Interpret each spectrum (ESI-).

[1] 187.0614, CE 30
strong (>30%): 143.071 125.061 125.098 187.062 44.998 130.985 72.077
C8H11O5-; most likely C8H12O5 as [M-H]-. No structure assigned. Confidence 0.94. tR 1.2 min.
Fragment ions: 44.998: CHO2-; 125.061: C7H9O2- (loss of CH2O3); 143.071: C7H11O3- (loss of CO2); 187.062: precursor

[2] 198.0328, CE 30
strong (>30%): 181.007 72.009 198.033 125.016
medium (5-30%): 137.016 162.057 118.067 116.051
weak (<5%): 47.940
Composition C9H9ClNO2-; not identified further. Likely class: Carboxylic acids and derivatives. Confidence 1.00. tR 1.8 min.
Fragment ions: 72.009: C2H2NO2-; 116.051: C8H6N- (loss of CH3ClO2); 118.067: C8H8N- (loss of CHClO2); 125.016: C7H6Cl- (loss of C2H3NO2); 137.016: C8H6Cl- (loss of CH3NO2); 162.057: C9H8NO2- (loss of HCl); 181.007: C9H6ClO2- (loss of NH3); 198.033: precursor

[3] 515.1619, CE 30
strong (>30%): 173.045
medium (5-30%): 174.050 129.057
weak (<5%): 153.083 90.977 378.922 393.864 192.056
Formula C22H22F2N8O5 ([M-H]-), rings plus double bonds: 15. No structure assigned. tR 0.8 min.
Fragment ions: 129.057: C6H9O3-; 153.083: C8H10FN2-; 173.045: C7H9O5-

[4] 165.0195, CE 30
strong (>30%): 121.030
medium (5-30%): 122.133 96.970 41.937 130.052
C8H5O4-; most likely C8H6O4 as [M-H]-. No structure assigned. Confidence 0.98. tR 0.4 min.
Structure candidates for C8H6O4 [M-H]-, most likely first: Terephthalic acid, O=C(O)c1ccc(C(=O)O)cc1 (0.37); something else (0.63)
Fragment ions: 121.030: C7H5O2- (loss of CO2)

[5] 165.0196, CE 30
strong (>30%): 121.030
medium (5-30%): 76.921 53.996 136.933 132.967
C8H5O4-; most likely C8H6O4 as [M-H]-. No structure assigned. Confidence 0.98. tR 3.8 min.
Structure candidates for C8H6O4 [M-H]-, most likely first: Terephthalic acid, O=C(O)c1ccc(C(=O)O)cc1 (0.41); something else (0.59)
Fragment ions: 121.030: C7H5O2- (loss of CO2)

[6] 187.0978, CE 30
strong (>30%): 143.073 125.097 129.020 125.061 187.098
C9H15O4-; most likely C9H16O4 as [M-H]-. No structure assigned. Confidence 0.92. tR 1.5 min.
Structure candidates for C9H16O4 [M-H]-, most likely first: Azelaic acid, O=C(O)CCCCCCCC(=O)O (0.30); something else (0.70)
Fragment ions: 125.061: C7H9O2- (loss of C2H6O2); 125.097: C8H13O- (loss of CH2O3); 129.020: C5H5O4- (loss of C4H10); 143.073: C7H11O3- (loss of C2H4O); 187.098: precursor

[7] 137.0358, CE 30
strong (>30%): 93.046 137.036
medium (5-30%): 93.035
C6H5N2O2-; most likely C6H6N2O2 as [M-H]-. No structure assigned. Confidence 0.96. tR 0.9 min.
Structure candidates for C6H6N2O2 [M-H]-, most likely first: Urocanic acid, O=C(O)C=Cc1cnc[nH]1 (0.17); 1H-1,3-diazepine-7-carboxylic acid, O=C(O)C1=CC=CN=CN1 (0.04); 2-aminonicotinic acid, Nc1ncccc1C(=O)O (0.03); something else (0.76)
Fragment ions: 93.046: C5H5N2- (loss of CO2); 137.036: precursor

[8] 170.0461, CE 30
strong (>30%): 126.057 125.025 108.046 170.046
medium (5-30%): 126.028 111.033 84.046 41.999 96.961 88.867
Composition C7H8NO4-; not identified further. Confidence 0.96. tR 0.8 min.
Fragment ions: 41.999: CNO-; 84.046: C4H6NO- (loss of C3H2O3); 108.046: C6H6NO- (loss of CH2O3); 111.033: C5H5NO2-•; 125.025: C6H5O3- (loss of CH3NO); 126.057: C6H8NO2- (loss of CO2); 170.046: precursor

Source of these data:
Sample origin: Chryseobacterium timonianum
Instrument: Thermo Orbitrap Exploris 120
Run details: method: negative ion mode; material: sterilized milk culture; strain: isolate G5; group: psychrophile; treatment: psychrophilic isolate inoculated, 6.5 C for 10 days; chromatography: Reversed phase; ACQUITY UPLC HSS T3 (150 x 2.1mm,1.8um)
Study: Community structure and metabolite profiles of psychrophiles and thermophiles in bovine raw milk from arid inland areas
